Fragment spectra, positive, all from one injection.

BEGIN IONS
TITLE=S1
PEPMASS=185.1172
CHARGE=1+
55.0548 74 C4H7+
67.0546 13 C5H7+
69.0703 12 C5H9+
79.0545 25 C6H7+
81.0701 17 C6H9+
83.0857 48 C6H11+
86.0966 9
93.0703 11 C7H9+ loss of C3H8O3
97.1013 100 C7H13+ loss of C3H4O3
107.0856 31 C8H11+ loss of C2H6O3
120.9650 71
125.0961 45 C8H13O+ loss of C2H4O2
143.9807 13
152.9549 12
END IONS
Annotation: The ion is C10H17O3+. RT 6.5 min.

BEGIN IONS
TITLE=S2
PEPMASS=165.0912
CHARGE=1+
67.0547 6 C5H7+ loss of C5H6O2
81.0336 100 C5H5O+ loss of C5H8O
91.0542 13 C7H7+ loss of C3H6O2
93.0700 10 C7H9+ loss of C3H4O2
95.0491 6 C6H7O+ loss of C4H6O
115.9641 14
119.0857 17 C9H11+ loss of CH2O2
121.0646 23 C8H9O+ loss of C2H4O
123.0805 8 C8H11O+ loss of C2H2O
137.0959 26 C9H13O+ loss of CO
142.9670 60
147.0805 8 C10H11O+ loss of H2O
165.0910 27 C10H13O2+ (precursor)
END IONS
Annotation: The ion is C10H13O2+. RT 3.5 min.
Chance of each structure for C10H14O3 [M+H-H2O]+: 0.24 5-(furan-2-yl)-3-methylpentanoic acid, CC(CCc1ccco1)CC(=O)O; 0.04 6-(furan-2-yl)hexanoic acid, O=C(O)CCCCCc1ccco1; 0.72 something else

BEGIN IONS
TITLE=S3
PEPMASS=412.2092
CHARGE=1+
86.0964 14 C5H12N+
104.1069 89 C5H14NO+
155.0988 6
184.0734 100 C5H15NO4P+
355.2236 8
412.2083 8 C17H35NO8P+ (precursor)
END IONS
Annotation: Ion C17H35NO8P+, likely [M+H]+ of C17H34NO8P; structure open. Likely class: Glycerophospholipids. RT 2.7 min.

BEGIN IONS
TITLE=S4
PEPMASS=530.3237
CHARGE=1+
67.0546 9 C5H7+
69.0702 7 C5H9+
79.0544 7 C6H7+
81.0701 24 C6H9+
86.0966 18 C5H12N+
91.0544 8 C7H7+
93.0700 18 C7H9+
95.0857 9 C7H11+
104.1071 65 C5H14NO+
107.0857 8 C8H11+
121.1011 6 C9H13+
184.0735 31 C5H15NO4P+
389.3053 100 C25H41O3+
390.3102 7
END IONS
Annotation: The ion is C27H49NO7P+. Likely class: Glycerophospholipids. RT 6.4 min.

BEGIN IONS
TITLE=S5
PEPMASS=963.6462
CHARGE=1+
62.0606 24 C2H8NO+
155.0108 5 C3H8O5P+
310.3111 7 C20H40NO+
341.3054 100 C21H41O3+
421.2729 9
464.3152 13
482.3229 14
END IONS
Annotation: The ion is C46H97N2O14P2+. Likely class: Glycerophospholipids. RT 6.8 min.

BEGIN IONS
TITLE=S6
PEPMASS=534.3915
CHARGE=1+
86.0966 15 C5H12N+
104.1071 100 C5H14NO+
125.0000 5 C2H6O4P+
184.0735 10 C5H15NO4P+
END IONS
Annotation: The ion is C28H57NO6P+. RT 6.7 min.

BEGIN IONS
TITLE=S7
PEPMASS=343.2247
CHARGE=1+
81.0702 6 C6H9+
97.1015 5 C7H13+
202.8767 5
325.2147 52 C20H30NaO2+ loss of H2O
343.2244 100 C20H32NaO3+ (precursor)
END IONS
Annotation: The ion is C20H32NaO3+. RT 6.6 min.
Chance of each structure for C20H32O3 [M+Na]+: 0.12 C=CC(C)(O)CCC1(C)C(C)CCC2(C)C(C)=C(C(=O)O)CC21; 0.05 C=CC(C)(O)CCC1=C(C)CCC2C(C)(C(=O)O)CCCC12C; 0.83 something else

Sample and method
Sample origin: Mus musculus
Mass spectrometer: Q Exactive
Preparation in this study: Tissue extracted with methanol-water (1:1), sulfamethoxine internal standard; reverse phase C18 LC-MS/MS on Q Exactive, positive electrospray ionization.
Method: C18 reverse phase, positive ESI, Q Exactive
Sex: female
Extract: methanol-water (1:1)
Material: uterus
Project: ABX 3D Mouse Plates 17-21
